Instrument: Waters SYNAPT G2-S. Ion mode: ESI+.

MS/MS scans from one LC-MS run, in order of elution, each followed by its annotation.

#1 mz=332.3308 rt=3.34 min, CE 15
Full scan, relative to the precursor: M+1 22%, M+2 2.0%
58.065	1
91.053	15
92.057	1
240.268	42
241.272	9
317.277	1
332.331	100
Assigned ions: 240.268 C16H34N+, 91.053 C7H7+. Benzyl-dimethyl-tetradecylammonium, CCCCCCCCCCCCCC[N+](C)(C)Cc1ccccc1 or a close isomer (C23H42N, [M]+).
Ranked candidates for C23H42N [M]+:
- Benzyl-dimethyl-tetradecylammonium, CCCCCCCCCCCCCC[N+](C)(C)Cc1ccccc1, p=0.48
- not listed, p=0.52

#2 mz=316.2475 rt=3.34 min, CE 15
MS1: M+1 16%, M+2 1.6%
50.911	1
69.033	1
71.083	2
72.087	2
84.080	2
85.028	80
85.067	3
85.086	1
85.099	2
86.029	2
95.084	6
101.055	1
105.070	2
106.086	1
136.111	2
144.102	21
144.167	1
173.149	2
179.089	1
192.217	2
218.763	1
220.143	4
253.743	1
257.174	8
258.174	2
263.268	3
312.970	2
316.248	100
Fragments: 257.174 C14H25O4+, 144.102 C7H14NO2+, 95.084 C7H11+, 85.028 C4H5O2+. acylcarnitine; CAR 10:0; C17H33NO4; [M+H]+. The spectrum gives chain length, not branching or attachment site.

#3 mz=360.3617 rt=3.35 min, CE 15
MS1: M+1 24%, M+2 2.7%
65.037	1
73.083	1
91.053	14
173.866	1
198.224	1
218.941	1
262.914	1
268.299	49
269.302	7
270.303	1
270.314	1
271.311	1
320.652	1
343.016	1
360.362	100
Peaks explained: 268.299 C18H38N+, 91.053 C7H7+. Cetalkonium, CCCCCCCCCCCCCCCC[N+](C)(C)Cc1ccccc1 or a close isomer (C25H46N, [M]+).
Ranked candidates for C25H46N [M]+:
- Cetalkonium, CCCCCCCCCCCCCCCC[N+](C)(C)Cc1ccccc1, p=0.48
- not listed, p=0.52

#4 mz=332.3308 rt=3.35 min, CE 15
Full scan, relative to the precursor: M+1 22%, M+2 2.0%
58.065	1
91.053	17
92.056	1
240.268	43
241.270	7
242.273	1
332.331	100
Benzyl-dimethyl-tetradecylammonium, CCCCCCCCCCCCCC[N+](C)(C)Cc1ccccc1 or a close isomer (C23H42N, [M]+). Class: Benzene and substituted derivatives.
Ranked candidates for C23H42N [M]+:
- Benzyl-dimethyl-tetradecylammonium, CCCCCCCCCCCCCC[N+](C)(C)Cc1ccccc1, p=0.48
- not listed, p=0.52

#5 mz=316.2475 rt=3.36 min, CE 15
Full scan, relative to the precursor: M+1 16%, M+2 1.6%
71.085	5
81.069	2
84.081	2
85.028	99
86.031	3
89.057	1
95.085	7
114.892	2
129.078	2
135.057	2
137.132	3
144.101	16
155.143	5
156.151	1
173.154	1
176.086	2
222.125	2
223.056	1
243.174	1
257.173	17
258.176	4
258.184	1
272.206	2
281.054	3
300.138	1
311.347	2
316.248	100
Fragment formulas: 257.173 C14H25O4+, 144.101 C7H14NO2+, 85.028 C4H5O2+. Lipid: CAR 10:0 (C17H33NO4, [M+H]+). Branching and the place of the chain on the backbone are not determined.

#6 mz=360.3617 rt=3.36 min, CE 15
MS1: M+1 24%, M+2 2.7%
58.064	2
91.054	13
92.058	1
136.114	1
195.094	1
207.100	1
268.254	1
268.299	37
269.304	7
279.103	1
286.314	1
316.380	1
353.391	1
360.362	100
Fragments: 268.299 C18H38N+, 91.054 C7H7+, 58.064 C3H8N+. Cetalkonium, CCCCCCCCCCCCCCCC[N+](C)(C)Cc1ccccc1 or a close isomer (C25H46N, [M]+).
Ranked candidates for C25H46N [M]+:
- Cetalkonium, CCCCCCCCCCCCCCCC[N+](C)(C)Cc1ccccc1, p=0.48
- not listed, p=0.52

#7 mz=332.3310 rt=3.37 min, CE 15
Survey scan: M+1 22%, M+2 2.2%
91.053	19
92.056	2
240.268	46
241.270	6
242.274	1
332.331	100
Fragments: 240.268 C16H34N+, 91.053 C7H7+. Benzyl-dimethyl-tetradecylammonium, CCCCCCCCCCCCCC[N+](C)(C)Cc1ccccc1 or a close isomer (C23H42N, [M]+).
Ranked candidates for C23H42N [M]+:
- Benzyl-dimethyl-tetradecylammonium, CCCCCCCCCCCCCC[N+](C)(C)Cc1ccccc1, p=0.48
- not listed, p=0.52

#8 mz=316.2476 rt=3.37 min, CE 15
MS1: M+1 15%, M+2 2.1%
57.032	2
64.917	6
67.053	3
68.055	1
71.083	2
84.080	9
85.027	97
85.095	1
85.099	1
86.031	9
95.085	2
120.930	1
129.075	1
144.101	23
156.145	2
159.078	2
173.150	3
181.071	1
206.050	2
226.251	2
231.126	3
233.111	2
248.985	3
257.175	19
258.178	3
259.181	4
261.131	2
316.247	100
Assigned ions: 257.175 C14H25O4+, 144.101 C7H14NO2+, 85.027 C4H5O2+. Fragments are those of a acylcarnitine. Mass fits CAR 10:0, C17H33NO4, as [M+H]+. The spectrum gives chain length, not branching or attachment site.

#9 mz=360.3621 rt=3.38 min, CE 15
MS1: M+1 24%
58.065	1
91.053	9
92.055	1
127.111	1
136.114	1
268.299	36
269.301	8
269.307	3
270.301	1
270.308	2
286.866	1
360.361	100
Peaks explained: 268.299 C18H38N+, 91.053 C7H7+. Cetalkonium, CCCCCCCCCCCCCCCC[N+](C)(C)Cc1ccccc1 or a close isomer (C25H46N, [M]+). Class: Benzene and substituted derivatives.
Ranked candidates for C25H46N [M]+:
- Cetalkonium, CCCCCCCCCCCCCCCC[N+](C)(C)Cc1ccccc1, p=0.48
- not listed, p=0.52

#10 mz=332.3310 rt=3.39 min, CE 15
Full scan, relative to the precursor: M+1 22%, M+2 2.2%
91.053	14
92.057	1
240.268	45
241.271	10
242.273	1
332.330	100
Fragments: 240.268 C16H34N+, 91.053 C7H7+. Benzyl-dimethyl-tetradecylammonium, CCCCCCCCCCCCCC[N+](C)(C)Cc1ccccc1 or a close isomer (C23H42N, [M]+). Class: Benzene and substituted derivatives.
Ranked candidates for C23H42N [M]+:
- Benzyl-dimethyl-tetradecylammonium, CCCCCCCCCCCCCC[N+](C)(C)Cc1ccccc1, p=0.48
- not listed, p=0.52

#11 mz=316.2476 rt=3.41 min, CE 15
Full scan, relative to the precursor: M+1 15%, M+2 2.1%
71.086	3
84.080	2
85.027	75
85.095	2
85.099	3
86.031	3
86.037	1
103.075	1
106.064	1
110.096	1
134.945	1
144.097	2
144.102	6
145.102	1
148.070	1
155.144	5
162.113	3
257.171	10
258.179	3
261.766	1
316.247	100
Assigned ions: 257.171 C14H25O4+, 162.113 C7H16NO3+, 155.144 C10H19O+, 144.102 C7H14NO2+, 85.099 C6H13+, 85.027 C4H5O2+. CAR 10:0, C17H33NO4, [M+H]+; acylcarnitine by its class-specific fragments. Branching and the place of the chain on the backbone are not determined.

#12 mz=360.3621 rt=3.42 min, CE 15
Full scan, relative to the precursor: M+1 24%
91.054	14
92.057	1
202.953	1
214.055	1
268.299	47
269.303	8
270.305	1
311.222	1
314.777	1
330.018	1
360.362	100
Fragment formulas: 268.299 C18H38N+, 91.054 C7H7+. Cetalkonium, CCCCCCCCCCCCCCCC[N+](C)(C)Cc1ccccc1 or a close isomer (C25H46N, [M]+).
Ranked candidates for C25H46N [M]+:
- Cetalkonium, CCCCCCCCCCCCCCCC[N+](C)(C)Cc1ccccc1, p=0.48
- not listed, p=0.52

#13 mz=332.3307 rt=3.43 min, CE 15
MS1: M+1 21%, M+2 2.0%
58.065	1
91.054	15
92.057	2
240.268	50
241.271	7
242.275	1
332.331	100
Fragment formulas: 240.268 C16H34N+, 91.054 C7H7+. Benzyl-dimethyl-tetradecylammonium, CCCCCCCCCCCCCC[N+](C)(C)Cc1ccccc1 or a close isomer (C23H42N, [M]+).
Ranked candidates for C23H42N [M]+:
- Benzyl-dimethyl-tetradecylammonium, CCCCCCCCCCCCCC[N+](C)(C)Cc1ccccc1, p=0.48
- not listed, p=0.52

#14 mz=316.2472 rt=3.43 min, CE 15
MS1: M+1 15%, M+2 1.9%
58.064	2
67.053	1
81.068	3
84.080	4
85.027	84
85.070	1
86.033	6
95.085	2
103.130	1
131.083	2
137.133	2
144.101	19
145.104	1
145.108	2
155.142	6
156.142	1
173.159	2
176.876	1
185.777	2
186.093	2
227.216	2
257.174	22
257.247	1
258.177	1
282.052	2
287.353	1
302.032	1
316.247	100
Lipid: CAR 10:0 (C17H33NO4, [M+H]+).

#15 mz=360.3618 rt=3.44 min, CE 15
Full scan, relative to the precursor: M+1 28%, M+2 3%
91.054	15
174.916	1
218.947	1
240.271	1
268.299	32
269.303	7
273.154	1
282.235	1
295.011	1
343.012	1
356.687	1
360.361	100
Fragments: 268.299 C18H38N+, 91.054 C7H7+. Cetalkonium, CCCCCCCCCCCCCCCC[N+](C)(C)Cc1ccccc1 or a close isomer (C25H46N, [M]+).
Ranked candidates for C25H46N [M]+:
- Cetalkonium, CCCCCCCCCCCCCCCC[N+](C)(C)Cc1ccccc1, p=0.48
- not listed, p=0.52

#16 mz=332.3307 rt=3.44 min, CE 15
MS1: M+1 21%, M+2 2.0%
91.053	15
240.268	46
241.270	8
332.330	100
Assigned ions: 240.268 C16H34N+, 91.053 C7H7+. Benzyl-dimethyl-tetradecylammonium, CCCCCCCCCCCCCC[N+](C)(C)Cc1ccccc1 or a close isomer (C23H42N, [M]+).
Ranked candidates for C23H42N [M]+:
- Benzyl-dimethyl-tetradecylammonium, CCCCCCCCCCCCCC[N+](C)(C)Cc1ccccc1, p=0.48
- not listed, p=0.52

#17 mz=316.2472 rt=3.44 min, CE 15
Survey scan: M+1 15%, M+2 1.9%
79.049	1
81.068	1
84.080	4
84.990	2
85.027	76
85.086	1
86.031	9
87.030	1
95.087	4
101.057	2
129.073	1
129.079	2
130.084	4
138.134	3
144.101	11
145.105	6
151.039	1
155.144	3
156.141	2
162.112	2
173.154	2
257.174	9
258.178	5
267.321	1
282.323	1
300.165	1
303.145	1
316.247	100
Main product ions: 144.101 C7H14NO2+, 85.027 C4H5O2+. CAR 10:0, C17H33NO4, [M+H]+; acylcarnitine by its class-specific fragments.

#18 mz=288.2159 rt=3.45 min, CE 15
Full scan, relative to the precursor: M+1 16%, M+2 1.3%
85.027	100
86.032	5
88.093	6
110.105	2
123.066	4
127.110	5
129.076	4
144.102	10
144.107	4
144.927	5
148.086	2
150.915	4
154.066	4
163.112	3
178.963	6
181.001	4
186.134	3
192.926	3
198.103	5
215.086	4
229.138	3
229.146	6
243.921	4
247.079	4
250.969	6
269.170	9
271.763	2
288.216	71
Fragments: 144.102 C7H14NO2+, 127.110 C8H15O+, 85.027 C4H5O2+. Composition C15H30NO4+; not identified further.

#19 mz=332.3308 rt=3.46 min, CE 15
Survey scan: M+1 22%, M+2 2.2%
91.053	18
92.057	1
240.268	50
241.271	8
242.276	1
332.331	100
Fragments: 240.268 C16H34N+, 91.053 C7H7+. Benzyl-dimethyl-tetradecylammonium, CCCCCCCCCCCCCC[N+](C)(C)Cc1ccccc1 or a close isomer (C23H42N, [M]+). Class: Benzene and substituted derivatives.
Ranked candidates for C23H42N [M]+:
- Benzyl-dimethyl-tetradecylammonium, CCCCCCCCCCCCCC[N+](C)(C)Cc1ccccc1, p=0.48
- not listed, p=0.52

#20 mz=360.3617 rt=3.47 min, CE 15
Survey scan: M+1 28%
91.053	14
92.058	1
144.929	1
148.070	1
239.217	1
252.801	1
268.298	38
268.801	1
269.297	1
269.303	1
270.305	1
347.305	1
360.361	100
Fragment formulas: 268.298 C18H38N+, 91.053 C7H7+. Cetalkonium, CCCCCCCCCCCCCCCC[N+](C)(C)Cc1ccccc1 or a close isomer (C25H46N, [M]+).
Ranked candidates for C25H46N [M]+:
- Cetalkonium, CCCCCCCCCCCCCCCC[N+](C)(C)Cc1ccccc1, p=0.48
- not listed, p=0.52

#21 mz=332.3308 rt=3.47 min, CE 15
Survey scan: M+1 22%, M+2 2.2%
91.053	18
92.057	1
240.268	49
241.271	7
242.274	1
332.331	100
Fragments: 240.268 C16H34N+, 91.053 C7H7+. Benzyl-dimethyl-tetradecylammonium, CCCCCCCCCCCCCC[N+](C)(C)Cc1ccccc1 or a close isomer (C23H42N, [M]+).
Ranked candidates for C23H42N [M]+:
- Benzyl-dimethyl-tetradecylammonium, CCCCCCCCCCCCCC[N+](C)(C)Cc1ccccc1, p=0.48
- not listed, p=0.52

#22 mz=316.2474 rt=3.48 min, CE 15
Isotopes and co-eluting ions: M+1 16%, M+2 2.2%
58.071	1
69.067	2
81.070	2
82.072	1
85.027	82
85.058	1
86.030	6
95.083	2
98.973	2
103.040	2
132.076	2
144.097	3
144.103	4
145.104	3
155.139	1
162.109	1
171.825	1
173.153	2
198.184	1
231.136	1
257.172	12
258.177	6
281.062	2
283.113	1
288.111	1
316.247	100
Peaks explained: 257.172 C14H25O4+, 144.103 C7H14NO2+, 85.027 C4H5O2+. CAR 10:0, C17H33NO4, [M+H]+; acylcarnitine by its class-specific fragments.
